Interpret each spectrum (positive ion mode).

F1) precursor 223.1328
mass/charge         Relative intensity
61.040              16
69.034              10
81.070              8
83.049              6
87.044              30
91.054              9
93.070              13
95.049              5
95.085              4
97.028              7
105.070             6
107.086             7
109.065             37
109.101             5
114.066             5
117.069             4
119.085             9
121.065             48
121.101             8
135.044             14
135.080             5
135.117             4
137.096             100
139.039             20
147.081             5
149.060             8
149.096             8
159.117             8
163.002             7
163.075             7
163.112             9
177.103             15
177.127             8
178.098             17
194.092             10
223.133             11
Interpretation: Composition C13H19O3+; not identified further. Confidence 1.00. It comes off at 2.8 min.
Assigned peaks: m/z 69.034 C4H5O+; m/z 81.070 C6H9+; m/z 83.049 C5H7O+; m/z 87.044 C4H7O2+; m/z 91.054 C7H7+; m/z 93.070 C7H9+; m/z 95.049 C6H7O+; m/z 95.085 C7H11+; m/z 97.028 C5H5O2+; m/z 105.070 C8H9+; m/z 107.086 C8H11+; m/z 109.065 C7H9O+; m/z 109.101 C8H13+; m/z 117.069 C9H9+; m/z 119.085 C9H11+; m/z 121.065 C8H9O+; m/z 121.101 C9H13+; m/z 135.044 C8H7O2+; m/z 135.080 C9H11O+; m/z 135.117 C10H15+; m/z 137.096 C9H13O+; m/z 139.039 C7H7O3+; m/z 147.081 C10H11O+; m/z 149.060 C9H9O2+; m/z 149.096 C10H13O+; m/z 159.117 C12H15+; m/z 163.075 C10H11O2+; m/z 163.112 C11H15O+; m/z 177.127 C12H17O+; m/z 223.133 C13H19O3+ precursor

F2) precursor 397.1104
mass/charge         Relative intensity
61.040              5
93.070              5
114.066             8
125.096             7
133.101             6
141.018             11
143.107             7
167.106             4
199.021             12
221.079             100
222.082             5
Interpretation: Ion C16H22NaO10+, likely [M+Na]+ of C16H22O10; structure open. Confidence 0.92. It comes off at 2.6 min.
Assigned peaks: m/z 93.070 C7H9+; m/z 125.096 C8H13O+; m/z 133.101 C10H13+; m/z 141.018 C6H5O4+; m/z 143.107 C8H15O2+; m/z 167.106 C10H15O2+; m/z 199.021 C6H8NaO6+; m/z 221.079 C10H14NaO4+

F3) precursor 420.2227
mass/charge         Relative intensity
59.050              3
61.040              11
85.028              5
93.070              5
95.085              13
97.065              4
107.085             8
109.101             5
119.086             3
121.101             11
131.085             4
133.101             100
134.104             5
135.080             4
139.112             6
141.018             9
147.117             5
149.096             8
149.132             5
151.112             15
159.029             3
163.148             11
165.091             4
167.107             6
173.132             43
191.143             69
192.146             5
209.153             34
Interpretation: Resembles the [M+NH4]+ spectrum of a known compound (CC(=O)CCC1=C(C)C(OC2OC(CO)C(O)C(O)C2O)C(O)CC1(C)C, m/z 406.2435); the precursor differs by +O -H2. Ion C19H34NO9+, neutral C19H30O9. The link is tentative. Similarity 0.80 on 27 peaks. It comes off at 2.7 min.
Assigned peaks: m/z 85.028 C4H5O2+; m/z 93.070 C7H9+; m/z 95.085 C7H11+; m/z 97.065 C6H9O+; m/z 107.085 C8H11+; m/z 109.101 C8H13+; m/z 119.086 C9H11+; m/z 121.101 C9H13+; m/z 131.085 C10H11+; m/z 133.101 C10H13+; m/z 135.080 C9H11O+; m/z 147.117 C11H15+; m/z 149.096 C10H13O+; m/z 149.132 C11H17+; m/z 151.112 C10H15O+; m/z 159.029 C6H7O5+; m/z 163.148 C12H19+; m/z 165.091 C10H13O2+; m/z 173.132 C13H17+; m/z 191.143 C13H19O+; m/z 209.153 C13H21O2+

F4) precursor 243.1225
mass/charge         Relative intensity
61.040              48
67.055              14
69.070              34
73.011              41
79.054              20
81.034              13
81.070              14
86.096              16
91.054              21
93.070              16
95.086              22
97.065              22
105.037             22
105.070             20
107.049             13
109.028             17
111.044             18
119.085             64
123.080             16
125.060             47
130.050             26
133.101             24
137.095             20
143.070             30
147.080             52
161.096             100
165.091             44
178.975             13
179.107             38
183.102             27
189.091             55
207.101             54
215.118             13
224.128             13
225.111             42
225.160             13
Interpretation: Precursor ion composition C12H19O5+; no structure assigned. It comes off at 2.5 min.
Assigned peaks: m/z 67.055 C5H7+; m/z 69.070 C5H9+; m/z 79.054 C6H7+; m/z 81.034 C5H5O+; m/z 81.070 C6H9+; m/z 91.054 C7H7+; m/z 93.070 C7H9+; m/z 95.086 C7H11+; m/z 97.065 C6H9O+; m/z 105.070 C8H9+; m/z 107.049 C7H7O+; m/z 109.028 C6H5O2+; m/z 111.044 C6H7O2+; m/z 119.085 C9H11+; m/z 123.080 C8H11O+; m/z 125.060 C7H9O2+; m/z 133.101 C10H13+; m/z 137.095 C9H13O+; m/z 143.070 C7H11O3+; m/z 147.080 C10H11O+; m/z 161.096 C11H13O+; m/z 165.091 C10H13O2+; m/z 179.107 C11H15O2+; m/z 183.102 C10H15O3+; m/z 189.091 C12H13O2+; m/z 207.101 C12H15O3+; m/z 225.111 C12H17O4+

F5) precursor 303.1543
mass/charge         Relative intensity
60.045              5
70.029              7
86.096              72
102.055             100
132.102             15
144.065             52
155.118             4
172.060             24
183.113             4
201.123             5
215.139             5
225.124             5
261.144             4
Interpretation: Ion C13H23N2O6+, likely [M+H]+ of C13H22N2O6; structure open. Confidence 0.90. It comes off at 2.7 min.
Assigned peaks: m/z 60.045 C2H6NO+; m/z 70.029 C3H4NO+; m/z 86.096 C5H12N+; m/z 102.055 C4H8NO2+; m/z 132.102 C6H14NO2+; m/z 144.065 C6H10NO3+; m/z 172.060 C7H10NO4+; m/z 201.123 C9H17N2O3+; m/z 215.139 C10H19N2O3+; m/z 225.124 C11H17N2O3+; m/z 261.144 C11H21N2O5+

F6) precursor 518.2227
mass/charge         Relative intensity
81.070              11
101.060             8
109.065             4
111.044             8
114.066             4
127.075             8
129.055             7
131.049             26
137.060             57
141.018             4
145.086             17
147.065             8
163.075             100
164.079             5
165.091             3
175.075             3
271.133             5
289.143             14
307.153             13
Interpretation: Ion C23H36NO12+, likely [M+NH4]+ of C23H32O12; structure open. Confidence 0.93. It comes off at 2.8 min.
Assigned peaks: m/z 81.070 C6H9+; m/z 101.060 C5H9O2+; m/z 109.065 C7H9O+; m/z 111.044 C6H7O2+; m/z 127.075 C7H11O2+; m/z 129.055 C6H9O3+; m/z 131.049 C9H7O+; m/z 137.060 C8H9O2+; m/z 145.086 C7H13O3+; m/z 147.065 C6H11O4+; m/z 163.075 C10H11O2+; m/z 271.133 C17H19O3+; m/z 289.143 C17H21O4+; m/z 307.153 C17H23O5+

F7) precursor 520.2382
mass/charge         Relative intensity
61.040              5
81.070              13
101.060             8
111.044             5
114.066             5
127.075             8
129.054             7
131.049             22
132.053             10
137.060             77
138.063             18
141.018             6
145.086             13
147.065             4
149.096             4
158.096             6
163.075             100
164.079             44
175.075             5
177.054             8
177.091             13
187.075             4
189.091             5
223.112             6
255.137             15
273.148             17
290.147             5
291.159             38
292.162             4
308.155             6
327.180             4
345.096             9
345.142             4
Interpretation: Ion C23H38NO12+, likely [M+NH4]+ of C23H34O12; structure open. Confidence 0.97. It comes off at 2.8 min.
Assigned peaks: m/z 81.070 C6H9+; m/z 101.060 C5H9O2+; m/z 111.044 C6H7O2+; m/z 127.075 C7H11O2+; m/z 129.054 C6H9O3+; m/z 131.049 C9H7O+; m/z 137.060 C8H9O2+; m/z 141.018 C6H5O4+; m/z 145.086 C7H13O3+; m/z 147.065 C6H11O4+; m/z 149.096 C10H13O+; m/z 158.096 C11H12N+; m/z 163.075 C10H11O2+; m/z 175.075 C11H11O2+; m/z 177.054 C10H9O3+; m/z 177.091 C11H13O2+; m/z 187.075 C12H11O2+; m/z 189.091 C12H13O2+; m/z 223.112 C16H15O+; m/z 255.137 C17H19O2+; m/z 273.148 C17H21O3+; m/z 291.159 C17H23O4+; m/z 327.180 C17H27O6+

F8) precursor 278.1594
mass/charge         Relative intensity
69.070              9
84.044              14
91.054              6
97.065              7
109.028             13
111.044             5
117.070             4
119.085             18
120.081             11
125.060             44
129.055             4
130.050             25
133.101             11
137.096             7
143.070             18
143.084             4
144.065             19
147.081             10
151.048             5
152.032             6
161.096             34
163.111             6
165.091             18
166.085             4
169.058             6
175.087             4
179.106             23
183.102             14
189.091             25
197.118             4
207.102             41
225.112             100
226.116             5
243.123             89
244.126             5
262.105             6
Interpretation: Composition C12H24NO6+; not identified further. Confidence 0.99. It comes off at 2.6 min.
Assigned peaks: m/z 69.070 C5H9+; m/z 91.054 C7H7+; m/z 97.065 C6H9O+; m/z 109.028 C6H5O2+; m/z 111.044 C6H7O2+; m/z 117.070 C9H9+; m/z 119.085 C9H11+; m/z 125.060 C7H9O2+; m/z 129.055 C6H9O3+; m/z 133.101 C10H13+; m/z 137.096 C9H13O+; m/z 143.070 C7H11O3+; m/z 147.081 C10H11O+; m/z 161.096 C11H13O+; m/z 163.111 C11H15O+; m/z 165.091 C10H13O2+; m/z 179.106 C11H15O2+; m/z 183.102 C10H15O3+; m/z 189.091 C12H13O2+; m/z 207.102 C12H15O3+; m/z 225.112 C12H17O4+; m/z 243.123 C12H19O5+

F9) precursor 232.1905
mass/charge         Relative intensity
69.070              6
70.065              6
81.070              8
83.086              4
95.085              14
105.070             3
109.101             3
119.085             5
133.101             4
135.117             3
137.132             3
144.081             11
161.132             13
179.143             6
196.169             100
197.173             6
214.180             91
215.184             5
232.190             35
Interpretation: Composition C12H26NO3+; not identified further. Confidence 0.99. It comes off at 2.8 min.
Assigned peaks: m/z 69.070 C5H9+; m/z 70.065 C4H8N+; m/z 81.070 C6H9+; m/z 95.085 C7H11+; m/z 119.085 C9H11+; m/z 161.132 C12H17+; m/z 179.143 C12H19O+; m/z 196.169 C12H22NO+; m/z 214.180 C12H24NO2+; m/z 232.190 C12H26NO3+ precursor

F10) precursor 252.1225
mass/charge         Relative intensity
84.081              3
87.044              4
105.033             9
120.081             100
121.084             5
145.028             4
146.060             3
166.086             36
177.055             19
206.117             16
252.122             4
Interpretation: Level 3: related to the [M+H]+ ion of 3-hydroxypentanoyl phenylalanine, CCC(O)CC(=O)NC(Cc1ccccc1)C(=O)O, with -CH2 (-14.0157 Da). So [M+H]+ of C13H17NO4. Suggests one CH2 fewer (demethylated form or lower homolog). Treat the relationship as a lead only. It comes off at 2.6 min.
Assigned peaks: m/z 87.044 C4H7O2+; m/z 120.081 C8H10N+; m/z 146.060 C9H8NO+; m/z 166.086 C9H12NO2+; m/z 206.117 C12H16NO2+; m/z 252.122 C13H18NO4+ precursor

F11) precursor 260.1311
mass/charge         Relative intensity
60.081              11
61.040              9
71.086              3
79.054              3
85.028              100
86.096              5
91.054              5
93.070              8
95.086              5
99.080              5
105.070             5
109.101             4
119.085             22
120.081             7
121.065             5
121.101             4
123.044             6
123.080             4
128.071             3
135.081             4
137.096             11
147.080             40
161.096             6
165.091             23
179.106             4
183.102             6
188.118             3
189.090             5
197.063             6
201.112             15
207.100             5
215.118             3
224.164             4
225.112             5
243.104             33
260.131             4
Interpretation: Composition C12H22NO3S+; not identified further. Confidence 0.96. It comes off at 2.7 min.
Assigned peaks: m/z 85.028 C4H5O2+; m/z 91.054 C7H7+; m/z 93.070 C7H9+; m/z 95.086 C7H11+; m/z 99.080 C6H11O+; m/z 105.070 C8H9+; m/z 119.085 C9H11+; m/z 121.065 C8H9O+; m/z 123.044 C7H7O2+; m/z 135.081 C9H11O+; m/z 137.096 C9H13O+; m/z 147.080 C10H11O+; m/z 161.096 C11H13O+; m/z 165.091 C10H13O2+; m/z 179.106 C11H15O2+; m/z 183.102 C10H15O3+; m/z 197.063 C10H13O2S+; m/z 243.104 C12H19O3S+; m/z 260.131 C12H22NO3S+ precursor

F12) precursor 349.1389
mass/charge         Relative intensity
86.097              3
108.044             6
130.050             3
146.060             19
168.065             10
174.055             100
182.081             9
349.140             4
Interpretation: Composition C17H21N2O6+; not identified further. Confidence 0.93. It comes off at 2.7 min.
Assigned peaks: m/z 108.044 C6H6NO+; m/z 146.060 C9H8NO+; m/z 168.065 C8H10NO3+; m/z 174.055 C10H8NO2+; m/z 182.081 C9H12NO3+; m/z 349.140 C17H21N2O6+ precursor

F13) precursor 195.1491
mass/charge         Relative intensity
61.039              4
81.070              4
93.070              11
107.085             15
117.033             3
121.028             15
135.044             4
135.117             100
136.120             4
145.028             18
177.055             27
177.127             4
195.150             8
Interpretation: Composition C11H19N2O+; not identified further. This ion alone may not settle the call. Confidence 0.95. It comes off at 2.9 min.
Assigned peaks: m/z 93.070 C7H9+; m/z 107.085 C8H11+; m/z 135.117 C10H15+; m/z 195.150 C11H19N2O+ precursor

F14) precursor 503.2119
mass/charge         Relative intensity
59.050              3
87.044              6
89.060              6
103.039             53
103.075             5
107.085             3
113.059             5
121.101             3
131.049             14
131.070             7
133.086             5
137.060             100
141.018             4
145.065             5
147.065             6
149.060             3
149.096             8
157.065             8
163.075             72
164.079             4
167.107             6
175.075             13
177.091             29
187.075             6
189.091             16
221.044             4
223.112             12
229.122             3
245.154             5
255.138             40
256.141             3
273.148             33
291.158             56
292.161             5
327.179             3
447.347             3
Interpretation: Ion C23H35O12+, likely [M+H]+ of C23H34O12; structure open. Confidence 0.96. It comes off at 2.8 min.
Assigned peaks: m/z 87.044 C4H7O2+; m/z 89.060 C4H9O2+; m/z 103.039 C4H7O3+; m/z 103.075 C5H11O2+; m/z 113.059 C6H9O2+; m/z 131.049 C9H7O+; m/z 131.070 C6H11O3+; m/z 133.086 C6H13O3+; m/z 137.060 C8H9O2+; m/z 145.065 C10H9O+; m/z 147.065 C6H11O4+; m/z 149.096 C10H13O+; m/z 157.065 C11H9O+; m/z 163.075 C10H11O2+; m/z 167.107 C10H15O2+; m/z 175.075 C11H11O2+; m/z 177.091 C11H13O2+; m/z 187.075 C12H11O2+; m/z 189.091 C12H13O2+; m/z 221.044 C11H9O5+; m/z 223.112 C16H15O+; m/z 245.154 C16H21O2+; m/z 255.138 C17H19O2+; m/z 273.148 C17H21O3+; m/z 291.158 C17H23O4+

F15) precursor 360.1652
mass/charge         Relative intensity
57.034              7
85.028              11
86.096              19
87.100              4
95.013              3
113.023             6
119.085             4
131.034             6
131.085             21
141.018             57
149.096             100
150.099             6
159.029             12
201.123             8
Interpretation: Ion C16H26NO8+, likely [M+NH4]+ of C16H22O8; structure open. Confidence 0.96. It comes off at 2.8 min.
Assigned peaks: m/z 57.034 C3H5O+; m/z 85.028 C4H5O2+; m/z 113.023 C5H5O3+; m/z 131.034 C5H7O4+; m/z 131.085 C10H11+; m/z 141.018 C6H5O4+; m/z 149.096 C10H13O+; m/z 159.029 C6H7O5+

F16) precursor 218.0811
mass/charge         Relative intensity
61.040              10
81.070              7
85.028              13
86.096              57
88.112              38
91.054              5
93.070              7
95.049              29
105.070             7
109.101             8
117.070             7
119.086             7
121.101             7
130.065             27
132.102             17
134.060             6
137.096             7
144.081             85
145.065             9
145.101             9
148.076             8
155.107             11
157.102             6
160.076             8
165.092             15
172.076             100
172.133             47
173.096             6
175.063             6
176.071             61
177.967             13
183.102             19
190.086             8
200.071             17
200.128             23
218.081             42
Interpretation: Composition C12H12NO3+; not identified further. Confidence 0.98. It comes off at 2.6 min.
Assigned peaks: m/z 81.070 C6H9+; m/z 85.028 C4H5O2+; m/z 91.054 C7H7+; m/z 93.070 C7H9+; m/z 95.049 C6H7O+; m/z 105.070 C8H9+; m/z 117.070 C9H9+; m/z 119.086 C9H11+; m/z 130.065 C9H8N+; m/z 134.060 C8H8NO+; m/z 144.081 C10H10N+; m/z 145.065 C10H9O+; m/z 148.076 C9H10NO+; m/z 160.076 C10H10NO+; m/z 172.076 C11H10NO+; m/z 176.071 C10H10NO2+; m/z 190.086 C11H12NO2+; m/z 200.071 C12H10NO2+; m/z 218.081 C12H12NO3+ precursor

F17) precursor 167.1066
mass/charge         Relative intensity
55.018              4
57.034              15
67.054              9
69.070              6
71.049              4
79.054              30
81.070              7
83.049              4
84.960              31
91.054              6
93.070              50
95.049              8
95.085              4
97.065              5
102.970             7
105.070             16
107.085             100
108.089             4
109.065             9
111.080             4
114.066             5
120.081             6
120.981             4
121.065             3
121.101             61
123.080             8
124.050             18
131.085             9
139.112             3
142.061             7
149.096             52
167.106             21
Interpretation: Composition C10H15O2+; not identified further. Confidence 1.00. It comes off at 2.5 min.
Assigned peaks: m/z 57.034 C3H5O+; m/z 67.054 C5H7+; m/z 69.070 C5H9+; m/z 71.049 C4H7O+; m/z 79.054 C6H7+; m/z 81.070 C6H9+; m/z 91.054 C7H7+; m/z 93.070 C7H9+; m/z 95.049 C6H7O+; m/z 95.085 C7H11+; m/z 97.065 C6H9O+; m/z 105.070 C8H9+; m/z 107.085 C8H11+; m/z 109.065 C7H9O+; m/z 121.101 C9H13+; m/z 123.080 C8H11O+; m/z 131.085 C10H11+; m/z 149.096 C10H13O+; m/z 167.106 C10H15O2+ precursor

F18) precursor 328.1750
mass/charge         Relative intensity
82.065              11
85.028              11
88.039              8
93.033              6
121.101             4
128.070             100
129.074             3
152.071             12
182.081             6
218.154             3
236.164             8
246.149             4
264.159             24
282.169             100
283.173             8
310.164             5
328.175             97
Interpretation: Ion C16H26NO6+, likely [M+H]+ of C16H25NO6; structure open. Confidence 0.85. It comes off at 2.5 min.
Assigned peaks: m/z 82.065 C5H8N+; m/z 85.028 C4H5O2+; m/z 88.039 C3H6NO2+; m/z 93.033 C6H5O+; m/z 121.101 C9H13+; m/z 128.070 C6H10NO2+; m/z 152.071 C8H10NO2+; m/z 182.081 C9H12NO3+; m/z 236.164 C14H22NO2+; m/z 246.149 C15H20NO2+; m/z 264.159 C15H22NO3+; m/z 282.169 C15H24NO4+; m/z 310.164 C16H24NO5+; m/z 328.175 C16H26NO6+ precursor

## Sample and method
Sample origin: Homo sapiens
MS platform: Q Exactive
Study design: Urine from children with or without type 1 diabetes and with normal weight or overweight was profiled by untargeted LC-MS/MS. The dataset served as a test set for Ion Identity Molecular Networking. Solvent blanks were included.
Method: C18 RP-UHPLC, positive mode, Q Exactive
Clinical group: type 1 diabetes, overweight
Material: urine
Project: IIN - Seed Urine Data
Accession: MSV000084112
